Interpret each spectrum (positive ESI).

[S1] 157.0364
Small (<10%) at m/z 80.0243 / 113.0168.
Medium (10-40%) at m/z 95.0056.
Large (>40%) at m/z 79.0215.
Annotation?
Ion formula C4H13O2S2+; adduct and structure open. Eluted at 2.4 min.
Fragment ions: 79.0215 C2H7OS+

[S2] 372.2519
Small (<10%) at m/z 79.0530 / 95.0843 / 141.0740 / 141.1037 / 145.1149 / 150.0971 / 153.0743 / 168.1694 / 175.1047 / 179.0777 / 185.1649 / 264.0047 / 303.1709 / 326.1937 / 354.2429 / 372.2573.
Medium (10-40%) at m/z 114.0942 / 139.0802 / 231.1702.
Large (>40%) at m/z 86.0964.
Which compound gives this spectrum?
Ion formula C21H35NNaO3+; adduct and structure open. Another ion of the same compound would help confirm this. Eluted at 2.6 min.
Fragment ions: 354.2429 C21H33NNaO2+; 231.1702 C14H24NaO+; 86.0964 C5H12N+

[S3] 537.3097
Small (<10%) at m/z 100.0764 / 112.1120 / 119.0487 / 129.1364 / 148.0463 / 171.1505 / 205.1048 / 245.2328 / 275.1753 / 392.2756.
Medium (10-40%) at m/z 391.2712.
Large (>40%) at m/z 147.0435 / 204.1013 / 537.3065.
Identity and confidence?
Ion C30H41N4O5+, likely [M+H]+ of C30H40N4O5; structure open. Eluted at 2.1 min.
Fragment ions: 537.3065 C30H41N4O5+ (precursor); 275.1753 C16H23N2O2+; 245.2328 C12H29N4O+; 204.1013 C12H14NO2+; 171.1505 C9H19N2O+; 147.0435 C9H7O2+; 119.0487 C8H7O+

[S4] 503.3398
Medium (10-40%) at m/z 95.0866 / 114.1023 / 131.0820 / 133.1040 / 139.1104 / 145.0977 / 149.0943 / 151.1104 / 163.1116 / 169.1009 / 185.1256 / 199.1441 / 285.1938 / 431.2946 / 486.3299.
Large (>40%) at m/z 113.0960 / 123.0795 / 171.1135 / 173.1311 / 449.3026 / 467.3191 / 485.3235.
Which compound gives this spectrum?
Ion formula C30H47O6+; adduct and structure open. Eluted at 2.8 min.
Chance of each structure for C30H48O7 [M+H-H2O]+: Cucurbitacin IIb, CC(C)(O)CCC(=O)C(C)(O)C1C(O)CC2(C)C3CC=C4C(CC(O)C(O)C4(C)C)C3(C)C(=O)CC12C, p=10%; none of these, p=90%
Fragment ions: 485.3235 C30H45O5+; 467.3191 C30H43O4+; 449.3026 C30H41O3+; 431.2946 C30H39O2+; 173.1311 C13H17+; 169.1009 C13H13+; 163.1116 C11H15O+; 151.1104 C10H15O+; 149.0943 C10H13O+; 139.1104 C9H15O+; 123.0795 C8H11O+; 113.0960 C7H13O+; 95.0866 C7H11+

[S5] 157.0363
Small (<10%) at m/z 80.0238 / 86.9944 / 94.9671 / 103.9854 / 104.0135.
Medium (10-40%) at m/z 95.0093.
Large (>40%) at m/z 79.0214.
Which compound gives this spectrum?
Ion formula C4H13O2S2+; adduct and structure open. Eluted at 8.1 min.
Fragment ions: 79.0214 C2H7OS+

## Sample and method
Instrument: Maxis II HD Bruker q-TOF
Study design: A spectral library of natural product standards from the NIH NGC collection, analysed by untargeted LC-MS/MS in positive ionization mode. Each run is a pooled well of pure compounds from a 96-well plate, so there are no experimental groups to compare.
Run type: standard
Material: 4,8-dihydroxy-6-methoxy-3-methyl-3,4-dihydroisochromen-1-one
Project: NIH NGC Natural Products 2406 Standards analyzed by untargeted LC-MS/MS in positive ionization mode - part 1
